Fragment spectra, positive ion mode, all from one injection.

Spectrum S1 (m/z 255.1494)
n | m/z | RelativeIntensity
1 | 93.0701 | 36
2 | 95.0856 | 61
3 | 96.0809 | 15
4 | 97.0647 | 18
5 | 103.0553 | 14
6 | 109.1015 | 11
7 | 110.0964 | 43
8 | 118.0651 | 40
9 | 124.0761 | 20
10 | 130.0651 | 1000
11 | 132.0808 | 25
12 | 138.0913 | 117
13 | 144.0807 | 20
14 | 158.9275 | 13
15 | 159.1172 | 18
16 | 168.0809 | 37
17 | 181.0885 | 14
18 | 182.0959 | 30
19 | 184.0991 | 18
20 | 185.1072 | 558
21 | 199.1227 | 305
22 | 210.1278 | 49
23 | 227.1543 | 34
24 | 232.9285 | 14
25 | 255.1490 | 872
Composition C16H19N2O+; not identified further. Class: Indoles and derivatives. Observed at 4.4 min.
Annotated peaks: 95.0856 = C7H11+; 110.0964 = C7H12N+; 118.0651 = C8H8N+; 130.0651 = C9H8N+; 138.0913 = C8H12NO+; 185.1072 = C12H13N2+ (C4H6O lost); 199.1227 = C13H15N2+ (C3H4O lost); 210.1278 = C15H16N+ (CH3NO lost); 255.1490 = C16H19N2O+ precursor

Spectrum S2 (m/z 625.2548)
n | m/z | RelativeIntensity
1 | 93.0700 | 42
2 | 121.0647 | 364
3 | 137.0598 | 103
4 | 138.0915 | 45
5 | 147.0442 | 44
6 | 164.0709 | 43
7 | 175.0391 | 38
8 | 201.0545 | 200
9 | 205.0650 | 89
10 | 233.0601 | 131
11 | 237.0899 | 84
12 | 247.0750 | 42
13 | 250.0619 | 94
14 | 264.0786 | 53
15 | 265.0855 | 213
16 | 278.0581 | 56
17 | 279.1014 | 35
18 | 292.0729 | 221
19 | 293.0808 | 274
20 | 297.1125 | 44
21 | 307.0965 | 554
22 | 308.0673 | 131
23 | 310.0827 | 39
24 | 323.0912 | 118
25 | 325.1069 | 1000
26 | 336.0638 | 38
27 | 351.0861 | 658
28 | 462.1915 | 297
[M+H]+ of C36H36N2O8: Grossamide or its isomer, COc1cc(C2Oc3c(OC)cc(C=CC(=O)NCCc4ccc(O)cc4)cc3C2C(=O)NCCc2ccc(O)cc2)ccc1O, or an isomer much like it. Observed at 4.4 min.
Ranked candidates for C36H36N2O8 [M+H]+: Grossamide or its isomer, COc1cc(C2Oc3c(OC)cc(C=CC(=O)NCCc4ccc(O)cc4)cc3C2C(=O)NCCc2ccc(O)cc2)ccc1O (0.40); COc1cc(C=C(C(=O)NCCc2ccc(O)cc2)C(=Cc2ccc(O)c(OC)c2)C(=O)NCCc2ccc(O)cc2)ccc1O (0.03); none of these (0.57)
Annotated peaks: 93.0700 = C7H9+; 121.0647 = C8H9O+; 137.0598 = C8H9O2+; 138.0915 = C8H12NO+; 147.0442 = C9H7O2+; 164.0709 = C9H10NO2+; 201.0545 = C12H9O3+; 205.0650 = C15H9O+; 233.0601 = C16H9O2+; 247.0750 = C17H11O2+; 265.0855 = C17H13O3+; 292.0729 = C18H12O4+•; 293.0808 = C18H13O4+; 297.1125 = C18H17O4+; 307.0965 = C19H15O4+; 308.0673 = C18H12O5+•; 323.0912 = C19H15O5+; 325.1069 = C19H17O5+; 351.0861 = C20H15O6+; 462.1915 = C27H28NO6+

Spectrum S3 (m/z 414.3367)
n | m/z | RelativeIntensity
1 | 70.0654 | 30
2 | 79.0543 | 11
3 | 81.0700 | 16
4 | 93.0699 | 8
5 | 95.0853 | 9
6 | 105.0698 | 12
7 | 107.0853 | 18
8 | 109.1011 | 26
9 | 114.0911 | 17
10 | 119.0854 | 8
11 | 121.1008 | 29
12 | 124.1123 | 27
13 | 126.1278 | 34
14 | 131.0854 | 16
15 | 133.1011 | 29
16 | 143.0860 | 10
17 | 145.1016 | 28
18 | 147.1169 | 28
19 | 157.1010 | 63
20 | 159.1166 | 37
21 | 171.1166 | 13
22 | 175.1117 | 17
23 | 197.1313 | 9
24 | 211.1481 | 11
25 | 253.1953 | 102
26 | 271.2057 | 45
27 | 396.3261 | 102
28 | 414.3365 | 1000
Level 2: Solasodine | C27H43NO2 | [M+H]+ | CC1CCC2(NC1)OC1CC3C4CC=C5CC(O)CCC5(C)C4CCC3(C)C1C2C Isomers are not excluded. Observed at 4.4 min.
Annotated peaks: 70.0654 = C4H8N+; 79.0543 = C6H7+; 81.0700 = C6H9+; 93.0699 = C7H9+; 95.0853 = C7H11+; 105.0698 = C8H9+; 107.0853 = C8H11+; 109.1011 = C8H13+; 114.0911 = C6H12NO+; 119.0854 = C9H11+; 124.1123 = C8H14N+; 126.1278 = C8H16N+; 131.0854 = C10H11+; 133.1011 = C10H13+; 143.0860 = C11H11+; 145.1016 = C11H13+; 147.1169 = C11H15+; 157.1010 = C12H13+; 159.1166 = C12H15+; 171.1166 = C13H15+; 175.1117 = C12H15O+; 211.1481 = C16H19+; 253.1953 = C19H25+; 271.2057 = C19H27O+; 396.3261 = C27H42NO+ (H2O lost); 414.3365 = C27H44NO2+ precursor

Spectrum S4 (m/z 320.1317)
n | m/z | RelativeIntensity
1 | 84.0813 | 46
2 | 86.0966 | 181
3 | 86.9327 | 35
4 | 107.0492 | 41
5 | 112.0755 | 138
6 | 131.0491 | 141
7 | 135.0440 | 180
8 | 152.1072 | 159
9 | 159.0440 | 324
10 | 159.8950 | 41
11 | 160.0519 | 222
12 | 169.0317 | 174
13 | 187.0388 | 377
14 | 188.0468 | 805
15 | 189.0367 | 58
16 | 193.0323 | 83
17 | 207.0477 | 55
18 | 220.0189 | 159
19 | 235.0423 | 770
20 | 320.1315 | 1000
C17H22NO3S+; most likely C17H21NO3S as [M+H]+. No structure assigned. Observed at 4.4 min.
Annotated peaks: 84.0813 = C5H10N+; 86.0966 = C5H12N+; 107.0492 = C7H7O+; 112.0755 = C6H10NO+; 131.0491 = C9H7O+; 135.0440 = C8H7O2+; 152.1072 = C9H14NO+; 159.0440 = C10H7O2+; 160.0519 = C10H8O2+•; 169.0317 = C8H9O2S+; 187.0388 = C11H7O3+; 188.0468 = C11H8O3+•; 189.0367 = C11H9OS+; 193.0323 = C10H9O2S+; 207.0477 = C11H11O2S+; 220.0189 = C11H8O3S+•; 235.0423 = C12H11O3S+ (C5H11N lost); 320.1315 = C17H22NO3S+ precursor

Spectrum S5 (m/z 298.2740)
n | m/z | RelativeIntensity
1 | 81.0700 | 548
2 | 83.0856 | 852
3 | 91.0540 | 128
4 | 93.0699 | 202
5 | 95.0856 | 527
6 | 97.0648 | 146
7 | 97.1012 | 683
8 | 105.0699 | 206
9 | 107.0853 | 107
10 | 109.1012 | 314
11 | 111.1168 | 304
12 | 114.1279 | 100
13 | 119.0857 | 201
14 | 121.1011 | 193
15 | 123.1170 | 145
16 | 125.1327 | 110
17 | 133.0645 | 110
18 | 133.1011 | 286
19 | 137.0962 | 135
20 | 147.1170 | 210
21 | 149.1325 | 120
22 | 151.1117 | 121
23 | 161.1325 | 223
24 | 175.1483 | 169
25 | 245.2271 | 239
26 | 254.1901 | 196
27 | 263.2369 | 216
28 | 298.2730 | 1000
Composition C18H36NO2+; not identified further. Observed at 4.4 min.
Ranked candidates for C18H35NO2 [M+H]+: CCCCCCCCCC(=O)CCCCCCCC(N)=O (in silico) (0.17); 8-(3-octyloxiran-2-yl)octanamide, CCCCCCCCC1OC1CCCCCCCC(N)=O (0.04); none of these (0.79)
Annotated peaks: 81.0700 = C6H9+; 83.0856 = C6H11+; 91.0540 = C7H7+; 93.0699 = C7H9+; 95.0856 = C7H11+; 97.0648 = C6H9O+; 97.1012 = C7H13+; 105.0699 = C8H9+; 107.0853 = C8H11+; 109.1012 = C8H13+; 111.1168 = C8H15+; 114.1279 = C7H16N+; 119.0857 = C9H11+; 123.1170 = C9H15+; 125.1327 = C9H17+; 133.1011 = C10H13+; 137.0962 = C9H13O+; 147.1170 = C11H15+; 149.1325 = C11H17+; 151.1117 = C10H15O+; 161.1325 = C12H17+; 245.2271 = C18H29+ (2 H2O + NH3 lost); 263.2369 = C18H31O+ (H2O + NH3 lost); 298.2730 = C18H36NO2+ precursor

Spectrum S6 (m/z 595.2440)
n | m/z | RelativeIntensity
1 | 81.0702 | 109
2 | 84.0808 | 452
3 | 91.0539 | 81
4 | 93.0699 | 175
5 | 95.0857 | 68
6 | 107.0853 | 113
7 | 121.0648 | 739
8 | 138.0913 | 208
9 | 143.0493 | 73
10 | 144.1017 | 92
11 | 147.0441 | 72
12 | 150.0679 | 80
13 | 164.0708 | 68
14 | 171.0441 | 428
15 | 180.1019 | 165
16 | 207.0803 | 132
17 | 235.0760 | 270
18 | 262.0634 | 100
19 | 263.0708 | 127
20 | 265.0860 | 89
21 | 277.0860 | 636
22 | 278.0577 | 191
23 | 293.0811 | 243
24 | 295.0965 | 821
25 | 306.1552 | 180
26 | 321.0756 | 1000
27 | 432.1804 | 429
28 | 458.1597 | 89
C35H35N2O7+; most likely C35H34N2O7 as [M+H]+. No structure assigned. Class: 2-arylbenzofuran flavonoids. Observed at 4.4 min.
Ranked candidates for C35H34N2O7 [M+H]+: COc1cc(C2Oc3ccc(C=CC(=O)NCCc4ccc(O)cc4)cc3C2C(=O)NCCc2ccc(O)cc2)ccc1O (0.30); none of these (0.70)
Annotated peaks: 81.0702 = C6H9+; 84.0808 = C5H10N+; 91.0539 = C7H7+; 93.0699 = C7H9+; 95.0857 = C7H11+; 107.0853 = C8H11+; 121.0648 = C8H9O+; 138.0913 = C8H12NO+; 143.0493 = C10H7O+; 144.1017 = C7H14NO2+; 147.0441 = C9H7O2+; 164.0708 = C9H10NO2+; 171.0441 = C11H7O2+; 180.1019 = C10H14NO2+; 207.0803 = C15H11O+; 235.0760 = C16H11O2+; 262.0634 = C17H10O3+•; 263.0708 = C17H11O3+; 265.0860 = C17H13O3+; 277.0860 = C18H13O3+; 278.0577 = C17H10O4+•; 293.0811 = C18H13O4+; 295.0965 = C18H15O4+; 306.1552 = C13H24NO7+; 321.0756 = C19H13O5+; 432.1804 = C26H26NO5+; 458.1597 = C27H24NO6+

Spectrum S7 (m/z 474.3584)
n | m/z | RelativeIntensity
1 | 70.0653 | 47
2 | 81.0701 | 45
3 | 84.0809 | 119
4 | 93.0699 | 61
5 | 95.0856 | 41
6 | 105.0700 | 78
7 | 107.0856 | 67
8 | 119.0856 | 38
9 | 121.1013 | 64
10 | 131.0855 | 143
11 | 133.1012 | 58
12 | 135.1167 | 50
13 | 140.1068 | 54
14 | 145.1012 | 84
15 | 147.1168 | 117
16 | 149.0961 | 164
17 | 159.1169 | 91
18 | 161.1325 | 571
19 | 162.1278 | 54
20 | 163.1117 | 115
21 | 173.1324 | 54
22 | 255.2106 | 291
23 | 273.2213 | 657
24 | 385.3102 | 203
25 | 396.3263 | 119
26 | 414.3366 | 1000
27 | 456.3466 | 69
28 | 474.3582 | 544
Composition C29H48NO4+; not identified further. Observed at 4.4 min.
Annotated peaks: 70.0653 = C4H8N+; 81.0701 = C6H9+; 84.0809 = C5H10N+; 93.0699 = C7H9+; 95.0856 = C7H11+; 105.0700 = C8H9+; 107.0856 = C8H11+; 131.0855 = C10H11+; 133.1012 = C10H13+; 140.1068 = C8H14NO+; 145.1012 = C11H13+; 147.1168 = C11H15+; 149.0961 = C10H13O+; 159.1169 = C12H15+; 161.1325 = C12H17+; 162.1278 = C11H16N+; 163.1117 = C11H15O+; 173.1324 = C13H17+; 255.2106 = C19H27+; 273.2213 = C19H29O+; 385.3102 = C26H41O2+ (C3H7NO2 lost); 396.3263 = C27H42NO+ (C2H6O3 lost); 414.3366 = C27H44NO2+ (C2H4O2 lost); 456.3466 = C29H46NO3+ (H2O lost); 474.3582 = C29H48NO4+ precursor

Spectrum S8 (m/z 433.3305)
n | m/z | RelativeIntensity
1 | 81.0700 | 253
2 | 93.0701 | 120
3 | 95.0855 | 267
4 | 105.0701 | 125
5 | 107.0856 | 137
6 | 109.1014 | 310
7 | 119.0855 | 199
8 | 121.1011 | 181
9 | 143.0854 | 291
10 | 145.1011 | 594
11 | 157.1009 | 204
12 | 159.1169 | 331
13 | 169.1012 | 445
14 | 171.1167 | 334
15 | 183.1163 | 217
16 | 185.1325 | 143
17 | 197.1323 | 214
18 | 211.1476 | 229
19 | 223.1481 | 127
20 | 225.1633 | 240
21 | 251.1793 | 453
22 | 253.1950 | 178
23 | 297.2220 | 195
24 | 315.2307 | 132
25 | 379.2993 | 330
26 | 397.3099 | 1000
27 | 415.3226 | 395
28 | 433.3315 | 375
Composition C27H45O4+; not identified further. Class: Steroids and steroid derivatives. Observed at 4.6 min.
Annotated peaks: 81.0700 = C6H9+; 93.0701 = C7H9+; 95.0855 = C7H11+; 105.0701 = C8H9+; 107.0856 = C8H11+; 109.1014 = C8H13+; 119.0855 = C9H11+; 143.0854 = C11H11+; 145.1011 = C11H13+; 157.1009 = C12H13+; 159.1169 = C12H15+; 169.1012 = C13H13+; 171.1167 = C13H15+; 183.1163 = C14H15+; 185.1325 = C14H17+; 197.1323 = C15H17+; 211.1476 = C16H19+; 223.1481 = C17H19+; 225.1633 = C17H21+; 379.2993 = C27H39O+ (3 H2O lost); 397.3099 = C27H41O2+ (2 H2O lost); 433.3315 = C27H45O4+ precursor

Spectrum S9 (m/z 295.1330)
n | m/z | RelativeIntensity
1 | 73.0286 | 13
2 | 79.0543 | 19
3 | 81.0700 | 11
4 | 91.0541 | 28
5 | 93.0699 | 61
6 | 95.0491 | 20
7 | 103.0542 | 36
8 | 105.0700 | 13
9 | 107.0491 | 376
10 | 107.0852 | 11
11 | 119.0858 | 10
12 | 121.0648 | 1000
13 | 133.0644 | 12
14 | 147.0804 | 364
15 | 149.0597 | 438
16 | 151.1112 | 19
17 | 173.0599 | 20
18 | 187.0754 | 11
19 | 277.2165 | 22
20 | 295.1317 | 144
Composition C19H19O3+; not identified further. Observed at 4.6 min.
Annotated peaks: 93.0699 = C7H9+; 107.0491 = C7H7O+; 121.0648 = C8H9O+; 147.0804 = C10H11O+; 149.0597 = C9H9O2+; 295.1317 = C19H19O3+ precursor

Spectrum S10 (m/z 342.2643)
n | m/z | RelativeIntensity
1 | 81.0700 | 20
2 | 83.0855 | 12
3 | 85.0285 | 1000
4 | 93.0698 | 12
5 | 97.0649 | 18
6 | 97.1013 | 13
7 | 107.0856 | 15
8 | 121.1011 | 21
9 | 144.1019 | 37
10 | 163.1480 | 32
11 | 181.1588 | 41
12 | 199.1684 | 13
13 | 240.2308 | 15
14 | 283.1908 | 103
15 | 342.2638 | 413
Level 3: CAR 12:1 | C19H35NO4 | [M+H]+. Observed at 4.6 min.
Annotated peaks: 85.0285 = C4H5O2+; 181.1588 = C12H21O+; 283.1908 = C16H27O4+ (C3H9N lost); 342.2638 = C19H36NO4+ precursor

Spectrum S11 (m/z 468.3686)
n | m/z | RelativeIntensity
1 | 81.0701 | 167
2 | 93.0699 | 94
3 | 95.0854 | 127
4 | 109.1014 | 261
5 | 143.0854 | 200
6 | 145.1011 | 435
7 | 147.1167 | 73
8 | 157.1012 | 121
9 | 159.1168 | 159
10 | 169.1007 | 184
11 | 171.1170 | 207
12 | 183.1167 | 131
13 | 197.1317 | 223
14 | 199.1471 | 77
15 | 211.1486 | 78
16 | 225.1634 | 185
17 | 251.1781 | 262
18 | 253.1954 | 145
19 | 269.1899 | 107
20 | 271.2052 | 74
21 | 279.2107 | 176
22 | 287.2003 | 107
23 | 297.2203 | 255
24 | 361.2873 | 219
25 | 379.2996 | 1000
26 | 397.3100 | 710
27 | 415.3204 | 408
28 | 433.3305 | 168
C27H50NO5+; most likely C27H46O5 as [M+NH4]+. No structure assigned. Class: Steroids and steroid derivatives. Observed at 4.6 min.
Annotated peaks: 81.0701 = C6H9+; 93.0699 = C7H9+; 95.0854 = C7H11+; 109.1014 = C8H13+; 143.0854 = C11H11+; 145.1011 = C11H13+; 147.1167 = C11H15+; 157.1012 = C12H13+; 159.1168 = C12H15+; 169.1007 = C13H13+; 171.1170 = C13H15+; 183.1167 = C14H15+; 197.1317 = C15H17+; 211.1486 = C16H19+; 225.1634 = C17H21+; 253.1954 = C19H25+; 379.2996 = C27H39O+ (H11NO4 lost); 397.3100 = C27H41O2+ (H9NO3 lost); 415.3204 = C27H43O3+ (2 H2O + NH3 lost); 433.3305 = C27H45O4+ (H2O + NH3 lost)

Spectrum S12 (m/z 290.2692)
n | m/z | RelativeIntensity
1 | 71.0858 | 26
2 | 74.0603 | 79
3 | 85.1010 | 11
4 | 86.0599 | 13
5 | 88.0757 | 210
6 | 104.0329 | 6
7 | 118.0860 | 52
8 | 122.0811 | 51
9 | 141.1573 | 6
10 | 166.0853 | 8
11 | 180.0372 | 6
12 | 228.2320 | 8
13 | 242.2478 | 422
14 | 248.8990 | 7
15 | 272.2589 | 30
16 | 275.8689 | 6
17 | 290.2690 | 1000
Tentative composition C16H36NO3+. Observed at 4.7 min.
Ranked candidates for C16H36NO3 [M]+: dodecyl-hydroxy-bis(2-hydroxyethyl)azanium, CCCCCCCCCCCC[N+](O)(CCO)CCO (0.28); none of these (0.72)
Annotated peaks: 71.0858 = C5H11+; 74.0603 = C3H8NO+; 88.0757 = C4H10NO+; 118.0860 = C5H12NO2+; 122.0811 = C4H12NO3+; 242.2478 = C15H32NO+ (CH4O2 lost); 272.2589 = C16H34NO2+ (H2O lost); 290.2690 = C16H36NO3+ precursor

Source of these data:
The study covers: Homo sapiens, Solanum lycopersicum
Instrument: Q Exactive
Material: mixture of extracts
Group: mixture percent fecal 1_fecal 2_tomato_serum: 20_20_40_20
Extract: 70/30 methanol/water, SPE
Method: C18-polar chromatography, positive mode, Q Exactive
Study: Gradient benchmark dataset for ordination methods (q-Orbitrap data only)
Accession: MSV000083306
